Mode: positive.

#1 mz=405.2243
msms = {405.2260: (999, "C21H34NaO6+ (precursor)"), 387.2185: 27, 373.1980: (266, "C20H30NaO5+ (loss of CH4O)"), 345.2052: (39, "C21H29O4+ (loss of H5NaO2)"), 167.0713: 20, 147.0448: (29, "C9H7O2+"), 142.8766: 21, 137.0600: (119, "C8H9O2+"), 89.8593: 18}
Call: Ion C21H34NaO6+, likely [M+Na]+ of C21H34O6; structure open. RT 4.5 min.

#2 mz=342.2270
msms = {324.1293: 139, 307.1901: (496, "C18H27O4+ (loss of H2O + NH3)"), 297.1102: 99, 292.1037: 130, 289.1793: (354, "C18H25O3+ (loss of 2 H2O + NH3)"), 280.2265: (385, "C17H30NO2+ (loss of CH2O3)"), 248.3069: 97, 217.0857: 160, 209.1172: (999, "C12H17O3+"), 191.1061: 102, 189.0906: 193, 188.0788: 108, 187.0753: (448, "C12H11O2+"), 177.1272: (188, "C12H17O+"), 176.0777: 110, 169.0859: (366, "C9H13O3+"), 163.1120: (154, "C11H15O+"), 151.0756: (717, "C9H11O2+"), 145.1016: (162, "C11H13+"), 138.0627: 352, 137.0598: (921, "C8H9O2+"), 123.0804: (187, "C8H11O+"), 111.0441: (106, "C6H7O2+"), 107.0856: (117, "C8H11+"), 107.0492: (190, "C7H7O+"), 105.0699: (570, "C8H9+"), 99.0802: (360, "C6H11O+"), 97.0646: (112, "C6H9O+"), 95.0856: (171, "C7H11+"), 93.0698: (117, "C7H9+"), 91.0540: (109, "C7H7+"), 85.0648: (87, "C5H9O+"), 81.0701: (89, "C6H9+"), 71.0858: (196, "C5H11+"), 69.0698: (93, "C5H9+"), 67.0544: (158, "C5H7+")}
Call: Ion formula C18H32NO5+; adduct and structure open. RT 4.5 min.

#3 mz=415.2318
msms = {415.2330: (291, "C21H35O8+ (precursor)"), 397.2245: 67, 373.1992: 68, 227.1278: (293, "C12H19O4+"), 189.1120: (579, "C9H17O4+"), 181.0497: (53, "C9H9O4+"), 171.1016: (125, "C9H15O3+"), 167.0700: (52, "C9H11O3+"), 153.0907: (92, "C9H13O2+"), 143.1068: (48, "C8H15O2+"), 135.0803: (70, "C9H11O+"), 126.0996: 37, 125.0960: (999, "C8H13O+"), 107.0855: (186, "C8H11+"), 97.1012: (878, "C7H13+"), 93.0698: 35, 83.0856: (255, "C6H11+"), 81.0701: (83, "C6H9+"), 79.0545: (85, "C6H7+"), 69.0701: 22, 69.0338: (62, "C4H5O+"), 67.0545: (109, "C5H7+"), 55.0547: (244, "C4H7+")}
Call: Ion formula C21H35O8+; adduct and structure open. RT 4.6 min.

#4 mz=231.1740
msms = {231.1743: (999, "C16H23O+ (precursor)"), 213.1635: (390, "C16H21+ (loss of H2O)"), 203.1431: (126, "C14H19O+ (loss of C2H4)"), 187.1479: (47, "C14H19+ (loss of C2H4O)"), 185.1321: (73, "C14H17+ (loss of C2H6O)"), 175.1118: (49, "C12H15O+ (loss of C4H8)"), 173.1324: (580, "C13H17+ (loss of C3H6O)"), 171.1170: (137, "C13H15+ (loss of C3H8O)"), 161.1321: (114, "C12H17+ (loss of C4H6O)"), 161.0960: (60, "C11H13O+ (loss of C5H10)"), 157.1010: (163, "C12H13+ (loss of C4H10O)"), 149.0964: (120, "C10H13O+ (loss of C6H10)"), 147.1168: (63, "C11H15+ (loss of C5H8O)"), 145.1013: (76, "C11H13+ (loss of C5H10O)"), 143.0856: (77, "C11H11+ (loss of C5H12O)"), 135.1166: (61, "C10H15+ (loss of C6H8O)"), 135.0802: (37, "C9H11O+ (loss of C7H12)"), 133.1011: (73, "C10H13+ (loss of C6H10O)"), 131.0855: (133, "C10H11+"), 123.0801: (103, "C8H11O+"), 121.1012: (195, "C9H13+"), 121.0647: (57, "C8H9O+"), 119.0853: (78, "C9H11+"), 117.0698: 23, 109.1010: (55, "C8H13+"), 109.0646: (41, "C7H9O+"), 107.0856: (102, "C8H11+"), 107.0491: (83, "C7H7O+"), 105.0698: (77, "C8H9+"), 99.0804: (37, "C6H11O+"), 97.0647: (39, "C6H9O+"), 95.0854: (113, "C7H11+"), 93.0699: (122, "C7H9+"), 81.0700: (107, "C6H9+"), 79.0543: (37, "C6H7+"), 69.0702: (37, "C5H9+")}
Call: Ion formula C16H23O+; adduct and structure open. RT 4.6 min.

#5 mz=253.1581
msms = {253.1593: (999, "C18H21O+ (precursor)"), 238.1716: 27, 225.1637: (21, "C17H21+ (loss of CO)"), 225.1282: (21, "C16H17O+ (loss of C2H4)"), 225.0909: 23, 221.0606: 21, 211.1481: (222, "C16H19+ (loss of C2H2O)"), 211.1122: (185, "C15H15O+ (loss of C3H6)"), 210.1384: 61, 209.1337: 98, 197.1326: (310, "C15H17+ (loss of C3H4O)"), 197.0966: (170, "C14H13O+ (loss of C4H8)"), 195.1165: (59, "C15H15+ (loss of C3H6O)"), 185.0973: 59, 183.1165: (140, "C14H15+ (loss of C4H6O)"), 183.0811: (85, "C13H11O+ (loss of C5H10)"), 181.1015: (35, "C14H13+ (loss of C4H8O)"), 173.0964: (165, "C12H13O+ (loss of C6H8)"), 171.1162: (116, "C13H15+ (loss of C5H6O)"), 171.0809: (77, "C12H11O+ (loss of C6H10)"), 169.1018: (99, "C13H13+ (loss of C5H8O)"), 167.0865: 26, 159.0806: (219, "C11H11O+ (loss of C7H10)"), 157.1016: (31, "C12H13+ (loss of C6H8O)"), 155.0855: (134, "C12H11+ (loss of C6H10O)"), 147.1167: (21, "C11H15+"), 141.0705: (31, "C11H9+"), 133.1013: (53, "C10H13+"), 133.0651: (28, "C9H9O+"), 131.0855: (56, "C10H11+"), 109.1018: (26, "C8H13+"), 107.0858: (30, "C8H11+"), 95.0855: (126, "C7H11+"), 91.0544: (32, "C7H7+"), 81.0703: (86, "C6H9+"), 69.0703: (74, "C5H9+")}
Call: Ion formula C18H21O+; adduct and structure open. RT 4.6 min.

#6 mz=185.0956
msms = {185.0960: (999, "C13H13O+ (precursor)"), 170.1082: 31, 162.0074: 36, 157.1012: (237, "C12H13+ (loss of CO)"), 157.0650: (36, "C11H9O+ (loss of C2H4)"), 149.0960: 118, 149.0598: 33, 143.9966: 34, 143.9808: 83, 143.0855: (122, "C11H11+ (loss of C2H2O)"), 142.0780: (151, "C11H10+•"), 139.1115: 210, 132.9667: 29, 131.0851: (33, "C10H11+ (loss of C3H2O)"), 129.0697: (501, "C10H9+ (loss of C3H4O)"), 125.0963: 31, 121.1010: 173, 121.0647: (83, "C8H9O+ (loss of C5H4)"), 120.9651: 180, 117.0698: (29, "C9H9+ (loss of C4H4O)"), 116.9719: 47, 115.9636: 36, 115.0538: (40, "C9H7+ (loss of C4H6O)"), 114.9563: 102, 107.0854: 88, 102.9701: 44, 95.0854: 37, 93.0700: (175, "C7H9+ (loss of C6H4O)"), 91.0544: (28, "C7H7+ (loss of C6H6O)"), 85.0283: 40, 84.9598: 479, 81.0700: (115, "C6H9+"), 79.0544: (124, "C6H7+"), 71.0494: (179, "C4H7O+"), 69.0700: (44, "C5H9+"), 67.0546: (34, "C5H7+")}
Call: Ion formula C13H13O+; adduct and structure open. RT 4.6 min.

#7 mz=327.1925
msms = {327.1922: (999, "C19H28NaO3+ (precursor)"), 309.2057: 31, 299.1253: 25, 291.1945: (96, "C18H27O3+ (loss of CHNa)"), 277.0840: 26, 273.1837: 31, 255.1735: (55, "C18H23O+ (loss of CH5NaO2)"), 253.1586: (24, "C18H21O+ (loss of CH7NaO2)"), 175.1113: (66, "C12H15O+"), 159.0800: (19, "C11H11O+"), 157.1010: (57, "C12H13+"), 155.1063: (64, "C9H15O2+"), 151.0392: (20, "C8H7O3+"), 137.0956: (25, "C9H13O+"), 137.0599: (116, "C8H9O2+"), 133.1007: (21, "C10H13+"), 133.0643: (26, "C9H9O+"), 131.0853: (31, "C10H11+"), 125.0962: (27, "C8H13O+"), 123.0802: (29, "C8H11O+"), 121.0649: (20, "C8H9O+"), 119.0491: (24, "C8H7O+"), 117.0696: (55, "C9H9+"), 109.1009: (32, "C8H13+"), 107.0856: (25, "C8H11+"), 105.0697: (71, "C8H9+"), 99.0804: (83, "C6H11O+"), 97.1009: (22, "C7H13+"), 95.0855: (66, "C7H11+"), 93.0698: (33, "C7H9+"), 91.0543: (19, "C7H7+"), 81.0699: (58, "C6H9+"), 79.0544: (30, "C6H7+"), 71.0858: (107, "C5H11+"), 67.0545: (25, "C5H7+"), 55.0547: (27, "C4H7+")}
Call: Ion formula C19H28NaO3+; adduct and structure open. Another ion of the same compound would help confirm this. RT 4.7 min.

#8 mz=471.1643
msms = {235.0601: (189, "C12H11O5+"), 221.0805: (138, "C12H13O4+"), 192.0736: 32, 191.0701: (999, "C11H11O3+"), 181.0499: (180, "C9H9O4+"), 176.8345: 21, 173.0598: 37, 167.0699: (155, "C9H11O3+"), 165.0544: (142, "C9H9O3+"), 163.0750: (197, "C10H11O2+"), 151.0749: (267, "C9H11O2+"), 148.0517: 43, 131.0491: (130, "C9H7O+"), 125.0592: 24, 121.0651: 21, 118.0410: 20, 107.0489: (43, "C7H7O+"), 105.0705: 22, 103.0540: (109, "C8H7+"), 97.1012: 20}
Call: Tentative composition C25H27O9+. RT 4.7 min.

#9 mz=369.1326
msms = {369.1310: (253, "C21H21O6+ (precursor)"), 338.1114: 230, 337.1066: (999, "C20H17O5+ (loss of CH4O)"), 327.1916: 34, 323.0895: 28, 319.0958: (137, "C20H15O4+ (loss of CH6O2)"), 309.1124: (170, "C19H17O4+ (loss of C2H4O2)"), 307.0969: (41, "C19H15O4+ (loss of C2H6O2)"), 294.0879: 25, 293.0798: 27, 291.1010: (125, "C19H15O3+ (loss of C2H6O3)"), 288.2043: 33, 287.1999: 85, 279.1014: 26, 276.2050: 24, 265.0859: (83, "C17H13O3+"), 249.0898: 28, 240.1492: 25, 220.0884: 29, 219.0799: 24, 201.1270: 26, 199.1475: 25, 167.0701: 31, 159.1165: 27, 137.0596: 37, 135.1169: 28, 121.1011: 27, 109.1014: 37, 107.0850: 26, 95.0853: 31, 79.0544: 21, 67.0545: 24}
Call: Ion formula C21H21O6+; adduct and structure open. RT 4.7 min.

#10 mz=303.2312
msms = {303.2314: (999, "C20H31O2+ (precursor)"), 285.2210: (140, "C20H29O+ (loss of H2O)"), 285.1881: 144, 273.2214: (101, "C19H29O+ (loss of CH2O)"), 257.1898: (249, "C18H25O+ (loss of C2H6O)"), 256.2141: 81, 255.2107: (316, "C19H27+ (loss of CH4O2)"), 239.1793: (133, "C18H23+ (loss of C2H8O2)"), 217.1576: 49, 215.1418: 42, 201.1270: (73, "C14H17O+"), 197.1326: 45, 189.1275: (133, "C13H17O+"), 187.1125: (44, "C13H15O+"), 175.1120: (155, "C12H15O+"), 173.1325: (117, "C13H17+"), 163.1119: (94, "C11H15O+"), 159.1166: (76, "C12H15+"), 149.0961: (408, "C10H13O+"), 147.1165: (128, "C11H15+"), 145.1011: (42, "C11H13+"), 137.0596: (314, "C8H9O2+"), 135.0803: (133, "C9H11O+"), 133.1009: (83, "C10H13+"), 131.0856: (97, "C10H11+"), 123.1167: (232, "C9H15+"), 123.0803: (80, "C8H11O+"), 121.1009: (133, "C9H13+"), 119.0856: (111, "C9H11+"), 109.1010: (225, "C8H13+"), 107.0856: (151, "C8H11+"), 105.0698: (104, "C8H9+"), 95.0855: (120, "C7H11+"), 93.0699: (96, "C7H9+"), 83.0857: (87, "C6H11+"), 81.0701: (125, "C6H9+")}
Call: Ion formula C20H31O2+; adduct and structure open. RT 4.8 min.

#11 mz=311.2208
msms = {311.2205: (190, "C18H31O4+ (precursor)"), 293.2105: (999, "C18H29O3+ (loss of H2O)"), 275.2005: 327, 189.1118: 121, 177.1277: (166, "C12H17O+"), 173.1174: 160, 163.1116: (261, "C11H15O+"), 161.0963: (114, "C11H13O+"), 155.1065: 135, 151.1121: (303, "C10H15O+"), 149.0957: (127, "C10H13O+"), 139.1117: (578, "C9H15O+"), 137.0960: (133, "C9H13O+"), 137.0598: 132, 133.1013: (166, "C10H13+"), 125.0959: (303, "C8H13O+"), 121.1011: (151, "C9H13+"), 119.0855: (171, "C9H11+"), 111.0804: (248, "C7H11O+"), 109.1012: (423, "C8H13+"), 107.0854: (232, "C8H11+"), 105.0699: (126, "C8H9+"), 99.0805: (398, "C6H11O+"), 97.1012: (264, "C7H13+"), 95.0855: (268, "C7H11+"), 95.0491: (132, "C6H7O+"), 93.0699: (242, "C7H9+"), 91.0543: (159, "C7H7+"), 83.0856: (269, "C6H11+"), 83.0493: (115, "C5H7O+"), 81.0700: (289, "C6H9+"), 79.0544: (149, "C6H7+"), 71.0858: (532, "C5H11+"), 69.0702: (142, "C5H9+"), 67.0546: (356, "C5H7+"), 55.0547: (187, "C4H7+")}
Call: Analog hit: FA 18:3;O | [M+H]+ | delta +15.9949 | +O. Likely C18H30O4, observed as [M+H]+. The formula is firmer than the structure. RT 4.8 min.

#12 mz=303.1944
msms = {303.1952: (999, "C19H27O3+ (precursor)"), 285.2169: 24, 285.1852: (125, "C19H25O2+ (loss of H2O)"), 258.1932: 71, 257.1898: (537, "C18H25O+ (loss of CH2O2)"), 239.1794: (158, "C18H23+ (loss of CH2O2 + H2O)"), 233.1174: (52, "C14H17O3+ (loss of C5H10)"), 229.1960: 50, 215.1431: (40, "C15H19O+ (loss of C4H8O2)"), 199.1475: (41, "C15H19+"), 197.1326: (124, "C15H17+"), 189.1277: (39, "C13H17O+"), 183.1173: (47, "C14H15+"), 175.1119: (56, "C12H15O+"), 173.1323: (51, "C13H17+"), 171.1171: 69, 161.0957: (38, "C11H13O+"), 159.1171: (57, "C12H15+"), 149.0961: (68, "C10H13O+"), 147.1165: (48, "C11H15+"), 145.1012: (67, "C11H13+"), 137.0596: 83, 135.1164: (38, "C10H15+"), 135.0803: (196, "C9H11O+"), 133.1013: (43, "C10H13+"), 123.1170: (55, "C9H15+"), 121.1013: (50, "C9H13+"), 119.0852: (25, "C9H11+"), 109.1011: (52, "C8H13+"), 107.0854: (55, "C8H11+"), 105.0698: (52, "C8H9+"), 95.0854: (73, "C7H11+"), 93.0699: (51, "C7H9+"), 83.0856: 189, 81.0700: (56, "C6H9+"), 55.0547: 51}
Call: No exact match. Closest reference: 7-hydroxy-1,4a-dimethyl-9-oxo-7-propan-2-yl-2,3,4,4b,5,6,10,10a-octahydrophenanthrene-1-carboxylic acid, CC(C)C1(O)C=C2C(=O)CC3C(C)(C(=O)O)CCCC3(C)C2CC1 ([M+H-H2O]+ 317.2111), shifted by -14.0157 (-CH2). That gives C19H27O3+. The link is tentative. RT 4.8 min.

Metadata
Instrument: Q Exactive
Preparation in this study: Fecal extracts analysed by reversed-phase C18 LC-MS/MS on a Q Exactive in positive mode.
This injection: run type: medium control
Title: ONR Primary - Rat - fecal
Keywords: ONR, Stool, metabolomics, sleep, GNPS
Accession: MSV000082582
